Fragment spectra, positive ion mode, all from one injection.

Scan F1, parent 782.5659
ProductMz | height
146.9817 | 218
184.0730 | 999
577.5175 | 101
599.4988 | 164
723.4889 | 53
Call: Fragment formulas: 723.4889 C39H73NaO8P+, 146.9817 C2H5NaO4P+. The ion is C42H82NNaO8P+. Elutes at 88.7 min.

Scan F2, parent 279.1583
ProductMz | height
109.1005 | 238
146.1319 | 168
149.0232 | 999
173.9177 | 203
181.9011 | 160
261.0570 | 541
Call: Peaks explained: 149.0232 C8H5O3+, 109.1005 C8H13+. Likely formula C16H22O4 ([M+H]+, ion C16H23O4+). Likely class: Benzene and substituted derivatives. Elutes at 83.1 min.
Possible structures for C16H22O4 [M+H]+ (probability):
  Dibutyl phthalate, CCCCOC(=O)c1ccccc1C(=O)OCCCC (0.30)
  Octyl hydrogen phthalate, CCCCCCCCOC(=O)c1ccccc1C(=O)O (0.03)
  none of these (0.67)

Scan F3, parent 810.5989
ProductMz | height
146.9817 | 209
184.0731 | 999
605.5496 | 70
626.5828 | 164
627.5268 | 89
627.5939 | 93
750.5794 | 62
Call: Fragments: 750.5794 C44H81NO6P+, 605.5496 C39H73O4+, 184.0731 C5H15NO4P+. Likely formula C46H84NO8P ([M+H]+, ion C46H85NO8P+). Likely class: Glycerophospholipids. Elutes at 85.8 min.

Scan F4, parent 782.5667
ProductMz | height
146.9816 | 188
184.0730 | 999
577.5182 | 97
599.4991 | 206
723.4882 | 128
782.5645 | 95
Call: Assigned ions: 723.4882 C39H73NaO8P+, 146.9816 C2H5NaO4P+. The ion is C42H82NNaO8P+. Likely class: Glycerophospholipids. Elutes at 89.7 min.

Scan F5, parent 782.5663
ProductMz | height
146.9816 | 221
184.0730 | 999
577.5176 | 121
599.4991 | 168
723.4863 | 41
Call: The ion is C42H82NNaO8P+. Elutes at 86.6 min.

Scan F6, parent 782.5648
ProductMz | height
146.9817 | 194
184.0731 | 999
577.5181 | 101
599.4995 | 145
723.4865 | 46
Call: The ion is C42H82NNaO8P+. Likely class: Glycerophospholipids. Elutes at 82.5 min.

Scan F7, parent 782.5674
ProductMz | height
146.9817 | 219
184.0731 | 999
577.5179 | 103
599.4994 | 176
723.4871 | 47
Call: The ion is C42H82NNaO8P+. Likely class: Glycerophospholipids. Elutes at 87.7 min.

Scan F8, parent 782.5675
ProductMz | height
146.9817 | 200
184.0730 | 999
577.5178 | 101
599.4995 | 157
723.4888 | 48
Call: Assigned ions: 723.4888 C39H73NaO8P+, 146.9817 C2H5NaO4P+. The ion is C42H82NNaO8P+. Likely class: Glycerophospholipids. Elutes at 83.5 min.

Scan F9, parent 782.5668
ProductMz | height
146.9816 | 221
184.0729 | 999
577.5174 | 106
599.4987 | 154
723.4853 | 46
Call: The ion is C42H82NNaO8P+. Elutes at 85.6 min.

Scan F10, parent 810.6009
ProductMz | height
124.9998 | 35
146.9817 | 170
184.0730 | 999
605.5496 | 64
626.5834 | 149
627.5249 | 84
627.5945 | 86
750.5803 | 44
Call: Peaks explained: 605.5496 C39H73O4+, 184.0730 C5H15NO4P+. Likely formula C46H84NO8P ([M+H]+, ion C46H85NO8P+). Likely class: Glycerophospholipids. Elutes at 82.7 min.

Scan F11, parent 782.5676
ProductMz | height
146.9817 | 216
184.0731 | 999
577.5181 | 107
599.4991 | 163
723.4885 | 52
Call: Fragment formulas: 723.4885 C39H73NaO8P+, 146.9817 C2H5NaO4P+. The ion is C42H82NNaO8P+. Likely class: Glycerophospholipids. Elutes at 84.6 min.

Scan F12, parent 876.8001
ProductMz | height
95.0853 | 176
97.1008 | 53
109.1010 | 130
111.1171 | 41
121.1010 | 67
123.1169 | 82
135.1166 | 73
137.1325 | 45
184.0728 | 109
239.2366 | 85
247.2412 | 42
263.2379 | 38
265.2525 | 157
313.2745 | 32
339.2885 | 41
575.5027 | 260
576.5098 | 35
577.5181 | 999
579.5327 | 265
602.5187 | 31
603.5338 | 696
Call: Fragment formulas: 603.5338 C39H71O4+, 579.5327 C37H71O4+, 577.5181 C37H69O4+, 575.5027 C37H67O4+, 265.2525 C18H33O+, 95.0853 C7H11+. Lipid: TG 52:2 (C55H102O6, [M+NH4]+). Elutes at 89.6 min.

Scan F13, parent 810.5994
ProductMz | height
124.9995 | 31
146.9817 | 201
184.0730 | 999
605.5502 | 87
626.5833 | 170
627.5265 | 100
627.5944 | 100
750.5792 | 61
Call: Peaks explained: 605.5502 C39H73O4+, 184.0730 C5H15NO4P+. Likely formula C46H84NO8P ([M+H]+, ion C46H85NO8P+). Likely class: Glycerophospholipids. Elutes at 87.9 min.

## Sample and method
Species: Papio anubis
Instrument: LTQ Orbitrap Velos (Thermo Scientific)
Material: fetal cardiac tissue
Project: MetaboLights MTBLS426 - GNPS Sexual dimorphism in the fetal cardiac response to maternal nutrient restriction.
